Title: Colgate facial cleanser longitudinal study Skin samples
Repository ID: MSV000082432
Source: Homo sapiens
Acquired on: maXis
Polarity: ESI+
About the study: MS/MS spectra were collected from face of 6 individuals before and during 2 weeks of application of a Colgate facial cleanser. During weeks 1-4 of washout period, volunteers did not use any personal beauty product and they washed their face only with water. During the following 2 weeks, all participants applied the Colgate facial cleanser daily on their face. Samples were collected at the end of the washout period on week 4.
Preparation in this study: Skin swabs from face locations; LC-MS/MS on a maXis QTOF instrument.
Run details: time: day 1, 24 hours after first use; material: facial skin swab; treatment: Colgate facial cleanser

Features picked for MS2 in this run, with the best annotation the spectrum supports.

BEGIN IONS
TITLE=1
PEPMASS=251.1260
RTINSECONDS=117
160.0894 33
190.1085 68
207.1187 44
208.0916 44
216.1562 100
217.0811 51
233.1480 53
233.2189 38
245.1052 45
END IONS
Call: No confident match or formula.

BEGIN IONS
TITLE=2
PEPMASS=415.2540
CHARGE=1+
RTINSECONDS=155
89.0603 12 C4H9O2+
107.0510 2
131.0644 1
133.0864 41 C6H13O3+
134.0888 2
158.1193 1
166.0615 2
175.1001 2
177.1130 28 C8H17O4+
179.1061 1
194.1130 1
195.1232 2 C8H19O5+
202.0998 2
215.1354 1
221.1385 12 C10H21O5+
222.1333 2
233.1207 1
237.0071 1
238.1510 2
239.1473 3 C10H23O6+
249.1243 1
256.0885 1
263.1195 1
265.1614 4
267.1845 3
281.1650 1
283.1753 1 C12H27O7+
300.1901 1
309.1813 1
321.2231 1
327.1987 7 C14H31O8+
328.2037 1
353.1955 1
371.2385 3
398.2527 1
415.2525 100 C18H39O10+ precursor
END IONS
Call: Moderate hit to Nonaethylene glycol, OCCOCCOCCOCCOCCOCCOCCOCCOCCO; C18H38O10 as [M+H]+. The formula is firmer than the structure.

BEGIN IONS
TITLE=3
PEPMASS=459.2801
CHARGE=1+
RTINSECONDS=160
87.0433 3 C4H7O2+
89.0596 4 C4H9O2+
107.0704 3 C4H11O3+
133.0857 53 C6H13O3+
134.0912 4
135.0996 2
168.0665 4
171.0775 2
175.0973 6 C8H15O4+
177.1120 39 C8H17O4+
178.1228 6
179.0544 2
189.1244 2
193.1266 3
201.1056 3
221.1381 15 C10H21O5+
235.1643 2
239.1536 3
245.0500 3
265.0339 2
265.1626 4 C12H25O6+
270.0844 3
283.1677 3
283.1868 3
284.1654 3
309.1892 4 C14H29O7+
320.2054 4
327.2025 11 C14H31O8+
329.2020 3
353.2150 3 C16H33O8+
371.2383 3
379.9917 2
415.2562 10 C18H39O10+
439.2422 2
457.2023 3
459.2806 100 C20H43O11+ precursor
END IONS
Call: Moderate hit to decaethylene glycol, OCCOCCOCCOCCOCCOCCOCCOCCOCCOCCO; C20H42O11 as [M+H]+. The formula is firmer than the structure.

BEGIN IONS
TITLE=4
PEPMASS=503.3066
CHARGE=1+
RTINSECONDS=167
89.0600 21 C4H9O2+
91.0646 4
133.0858 49 C6H13O3+
135.0945 3
149.0715 3
161.1166 3 C8H17O3+
175.0939 5
177.1115 46 C8H17O4+
178.1098 5
179.1246 5
181.0486 18 C9H9O4+
182.0522 5
185.1342 3
207.0709 4
221.1382 17 C10H21O5+
222.1402 4
233.1214 3
245.1142 3
263.1114 3 C11H19O7+
267.1224 3 C14H19O5+
267.1606 3 C15H23O4+
283.1757 7 C12H27O7+
284.1747 3
285.0721 3
291.1158 4
309.1976 7
327.2012 6 C14H31O8+
341.1473 4
352.1536 3
353.2136 7 C16H33O8+
364.1546 4
371.2311 5
415.2632 5
416.2516 3
459.2722 6
503.3062 100 C22H47O12+ precursor
END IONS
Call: Ion formula C22H47O12+; adduct and structure open.

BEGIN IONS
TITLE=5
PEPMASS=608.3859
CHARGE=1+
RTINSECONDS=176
113.0570 1
115.0477 2
133.0854 16 C6H13O3+
135.0813 2 C9H11O+
147.0630 2
155.0325 2 C7H7O4+
177.1129 7 C8H17O4+
187.1098 2
191.1052 2 C12H15O2+
203.1385 2
219.1027 2 C13H15O3+
221.1460 3
260.0981 2 C7H18NO9+
265.1398 2
267.1626 5
278.1071 1
294.1319 1 C15H20NO5+
297.1738 1
298.1156 2
301.0765 1 C9H17O11+
307.1490 2
312.1640 2 C12H26NO8+
321.1540 1 C14H25O8+
325.1584 2
363.1426 4
365.1926 3
367.2148 2
416.2216 1
443.1936 2
555.3149 2
591.2413 1
591.3553 29 C26H55O14+
592.3658 8
605.3519 1
606.3550 2
608.3837 100 C26H58NO14+ precursor
END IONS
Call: HO-PEG13-OH, OCCOCCOCCOCCOCCOCCOCCOCCOCCOCCOCCOCCOCCO; C26H54O14, [M+NH4]+. No standard was run.
Ranked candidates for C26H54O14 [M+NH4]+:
- HO-PEG13-OH, OCCOCCOCCOCCOCCOCCOCCOCCOCCOCCOCCOCCOCCO (100%)
- none of these (0%)

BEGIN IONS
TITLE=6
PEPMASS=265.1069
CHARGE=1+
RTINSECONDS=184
117.0747 4
145.0646 11 C10H9O+
155.0629 3
156.0550 5
159.0842 3
167.0648 5
167.1051 4
170.0657 3
173.0603 61 C11H9O2+
174.0614 8
175.0436 3
185.0861 4
185.1319 4
187.0767 4
188.0394 4
189.1225 3
190.0619 52
191.0685 5 C11H11O3+
197.1177 3
203.0707 6 C12H11O3+
205.0857 100 C12H13O3+
206.0927 17
209.1111 6
217.0850 15 C13H13O3+
218.1711 3
223.1005 6
229.0880 3
235.0948 23 C13H15O4+
241.0710 4
247.0912 5
247.1325 3
248.1029 3
248.1302 2
249.1530 5
263.1292 5
265.1087 12 C14H17O5+ precursor
END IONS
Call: Ion formula C14H17O5+; adduct and structure open.

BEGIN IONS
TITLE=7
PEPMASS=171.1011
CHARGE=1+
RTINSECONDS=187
83.0868 11
85.0669 3
93.0675 4
95.0860 3
97.1005 61 C7H13+
98.1053 6
106.0704 5
107.0851 25 C8H11+
124.1208 6
125.0949 100 C8H13O+
126.0994 6
143.1022 3
150.0147 5
153.0915 11 C9H13O2+
155.1047 10
171.0994 14 C9H15O3+ precursor
END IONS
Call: Ion formula C9H15O3+; adduct and structure open.
Ranked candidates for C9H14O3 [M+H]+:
- 3-butyl-3-methyloxolane-2,5-dione, CCCCC1(C)CC(=O)OC1=O (5%)
- 3,3,4,4-tetramethyloxane-2,6-dione, CC1(C)CC(=O)OC(=O)C1(C)C (5%)
- 3-methyl-3-propyloxane-2,6-dione, CCCC1(C)CCC(=O)OC1=O (3%)
- none of these (87%)

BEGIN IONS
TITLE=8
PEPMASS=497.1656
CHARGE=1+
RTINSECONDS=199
97.0271 4 C5H5O2+
131.0476 3
151.0383 99 C8H7O3+
152.0405 12
153.0523 4
154.0334 4
169.0503 61 C8H9O4+
170.0514 6
185.0810 100 C9H13O4+
186.0898 4
199.0590 3
211.0570 3
211.1005 3
223.0736 3
227.0364 4
233.0715 3
249.1126 3
265.1490 3
275.0928 4 C15H15O5+
276.0987 3
279.1355 3
280.1427 3
281.1174 3
289.1330 4
289.1623 4
295.0828 23 C14H15O7+
296.0834 9
297.1553 6
313.0886 45
314.0920 11
315.0981 4
336.2037 3
343.0832 6
447.2214 3
459.1219 4
462.2784 3
END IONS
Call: Ion C23H29O12+, likely [M+H]+ of C23H28O12; structure open. Likely class: Tannins.
Ranked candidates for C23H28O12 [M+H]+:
- COc1cc(C(=O)OCC2OC(Oc3cc(OC)c(OC)c(OC)c3)C(O)C(O)C2O)ccc1O (44%)
- none of these (56%)

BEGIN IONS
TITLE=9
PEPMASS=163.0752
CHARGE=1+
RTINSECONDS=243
105.0329 29 C7H5O+
130.0438 3
131.0484 2 C9H7O+
144.0657 5
163.0748 100 C10H11O2+ precursor
END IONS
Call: Ion formula C10H11O2+; adduct and structure open. May be an in-source fragment.

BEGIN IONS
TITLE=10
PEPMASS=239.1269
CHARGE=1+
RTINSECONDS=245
97.0653 4 C6H9O+
104.8829 2
105.0335 29 C7H5O+
105.0542 2
117.0905 38 C6H13O2+
118.0743 5
123.0422 5
163.0748 100 C10H11O2+
164.0747 11
165.0797 3
204.1148 6
221.1566 4
223.1357 5
225.0445 6
239.1261 10 C13H19O4+ precursor
END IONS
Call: Ion C13H19O4+, likely [M+H]+ of C13H18O4; structure open. Likely class: Benzene and substituted derivatives.
Ranked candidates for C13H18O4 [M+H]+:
- 1-(2-hydroxypropoxy)propan-2-yl benzoate, CC(O)COCC(C)OC(=O)c1ccccc1 (30%)
- 3-(3-hydroxypropoxy)propyl benzoate, O=C(OCCCOCCCO)c1ccccc1 (12%)
- 2-(2-hydroxypropoxy)propyl benzoate, CC(O)COC(C)COC(=O)c1ccccc1 (6%)
- 1-(1-hydroxypropan-2-yloxy)propan-2-yl benzoate, CC(CO)OCC(C)OC(=O)c1ccccc1 (6%)
- 2-(1-hydroxypropan-2-yloxy)propyl benzoate, CC(CO)OC(C)COC(=O)c1ccccc1 (3%)
- none of these (43%)

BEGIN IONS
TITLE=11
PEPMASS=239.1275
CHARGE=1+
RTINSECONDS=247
99.0801 2
105.0333 19 C7H5O+
117.0919 14 C6H13O2+
123.0446 5 C7H7O2+
139.1557 2
155.1057 3
163.0756 100 C10H11O2+
164.0769 8
180.1468 3
END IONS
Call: Ion C13H19O4+, likely [M+H]+ of C13H18O4; structure open. Likely class: Benzene and substituted derivatives.
Ranked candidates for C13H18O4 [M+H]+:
- 1-(2-hydroxypropoxy)propan-2-yl benzoate, CC(O)COCC(C)OC(=O)c1ccccc1 (30%)
- 3-(3-hydroxypropoxy)propyl benzoate, O=C(OCCCOCCCO)c1ccccc1 (12%)
- 2-(2-hydroxypropoxy)propyl benzoate, CC(O)COC(C)COC(=O)c1ccccc1 (6%)
- 1-(1-hydroxypropan-2-yloxy)propan-2-yl benzoate, CC(CO)OCC(C)OC(=O)c1ccccc1 (6%)
- 2-(1-hydroxypropan-2-yloxy)propyl benzoate, CC(CO)OC(C)COC(=O)c1ccccc1 (3%)
- none of these (43%)

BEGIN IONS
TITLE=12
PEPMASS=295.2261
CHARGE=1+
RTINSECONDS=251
93.0692 9 C7H9+
95.0850 7 C7H11+
99.0798 9 C6H11O+
105.0706 4 C8H9+
113.0961 6 C7H13O+
125.0969 15 C8H13O+
127.0740 3
133.1045 4
149.1319 10 C11H17+
151.1123 9 C10H15O+
161.0945 4
161.1317 14 C12H17+
164.1107 3
165.1248 8
166.0967 4
167.1437 4 C11H19O+
171.1088 9
179.1519 6
180.1463 8
189.1118 21
190.1130 4
213.1475 4
221.1506 5
231.2131 8
241.1968 4
249.1943 4
249.2120 5
251.1612 4
255.2295 8
259.2046 8 C18H27O+
277.1736 4
277.2171 100 C18H29O2+
278.2227 24
279.2248 5
293.2146 9
295.2274 100 C18H31O3+ precursor
END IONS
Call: Ion formula C18H31O3+; adduct and structure open.

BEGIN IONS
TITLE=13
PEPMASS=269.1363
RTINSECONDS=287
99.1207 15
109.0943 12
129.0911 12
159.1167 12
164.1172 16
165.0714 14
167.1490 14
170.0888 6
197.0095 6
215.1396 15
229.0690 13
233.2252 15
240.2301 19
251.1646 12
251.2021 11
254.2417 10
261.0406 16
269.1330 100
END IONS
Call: No annotation.

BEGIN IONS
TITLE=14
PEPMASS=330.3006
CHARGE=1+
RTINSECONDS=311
138.1268 14 C9H16N+
153.0931 17
173.1203 16
175.1480 10 C13H19+
184.1983 15
189.1109 13
194.1571 16
228.2308 21 C14H30NO+
244.0661 15
249.2596 22
252.1749 10
253.2552 6
262.2581 9
264.1626 10
264.2772 8
265.2796 11
268.2272 19 C16H30NO2+
277.2602 20
279.1658 13
291.1348 3
292.2679 11
294.2802 100 C19H36NO+
295.2860 56
296.2749 10
297.0721 12
312.2884 44 C19H38NO2+
313.2905 12
330.2995 43 C19H40NO3+ precursor
END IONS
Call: Ion formula C19H40NO3+; adduct and structure open.

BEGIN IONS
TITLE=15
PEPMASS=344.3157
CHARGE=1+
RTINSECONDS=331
108.0711 4
109.1048 9
143.0940 7
163.0799 9
186.1209 7
199.1721 4
211.1070 5
212.2335 4
214.1541 7
217.1445 4
225.2236 9
227.1873 7
232.1748 4
240.2317 18 C15H30NO+
241.2476 6
242.2367 6
263.2663 5
273.2577 4 C20H33+
278.2835 22 C19H36N+
279.2784 7
291.2641 5
292.2739 7
305.1381 4
306.2905 4
307.1379 4
307.2733 10
308.2950 100 C20H38NO+
309.2953 12
310.3034 4
323.2910 4
326.2610 6
326.3066 18 C20H40NO2+
327.1793 5
327.2391 5
342.2803 10
344.3199 29
END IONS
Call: Ion formula C20H42NO3+; adduct and structure open.

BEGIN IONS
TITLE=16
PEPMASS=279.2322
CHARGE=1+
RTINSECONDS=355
81.0693 5 C6H9+
83.0864 1 C6H11+
93.0702 3 C7H9+
95.0860 16 C7H11+
96.0880 2
97.0611 1
106.0766 1
107.0870 2
109.1012 9 C8H13+
111.0819 1
111.1182 2
123.1175 8 C9H15+
124.1197 1
137.1303 4
151.1482 3 C11H19+
161.0559 1
165.1286 2
167.1038 2
173.1318 6
174.1268 1
177.1229 2
181.1229 3 C11H17O2+
182.1209 1
187.1477 1
191.1436 2 C13H19O+
195.1345 4
201.1587 2
205.1612 1
209.1537 6 C13H21O2+
219.2155 1
223.1664 6
243.2061 3
261.2204 10 C18H29O+
263.2316 1
277.2167 5
279.2303 100 C18H31O2+ precursor
END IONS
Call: Ion formula C18H31O2+; adduct and structure open.

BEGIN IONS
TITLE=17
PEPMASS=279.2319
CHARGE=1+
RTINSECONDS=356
81.0688 3 C6H9+
83.0854 2
95.0853 17 C7H11+
96.0876 2
97.0982 1
109.0670 1
109.1004 9 C8H13+
121.0991 1
123.1155 8 C9H15+
135.1172 2 C10H15+
136.1185 1
137.0968 2 C9H13O+
137.1320 8 C10H17+
149.1344 2
151.1474 4 C11H19+
153.1260 1
163.1104 1 C11H15O+
163.1448 1
164.1486 2
167.1054 2 C10H15O2+
173.1328 3
177.1271 2 C12H17O+
179.1408 1
181.1217 3 C11H17O2+
187.1461 3
191.1439 2 C13H19O+
195.1377 7 C12H19O2+
196.1410 1
197.1513 1
209.1523 5 C13H21O2+
223.1695 5 C14H23O2+
243.2094 5 C18H27+
244.2092 2
261.2211 4 C18H29O+
277.2167 1
279.2304 100 C18H31O2+ precursor
END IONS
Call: Tentative: FA 18:3 (C18H30O2, [M+H]+).

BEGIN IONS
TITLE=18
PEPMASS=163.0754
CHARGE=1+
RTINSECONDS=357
105.0340 13 C7H5O+
147.1206 3
163.0745 100 C10H11O2+ precursor
END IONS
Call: Ion formula C10H11O2+; adduct and structure open. May be an in-source fragment.
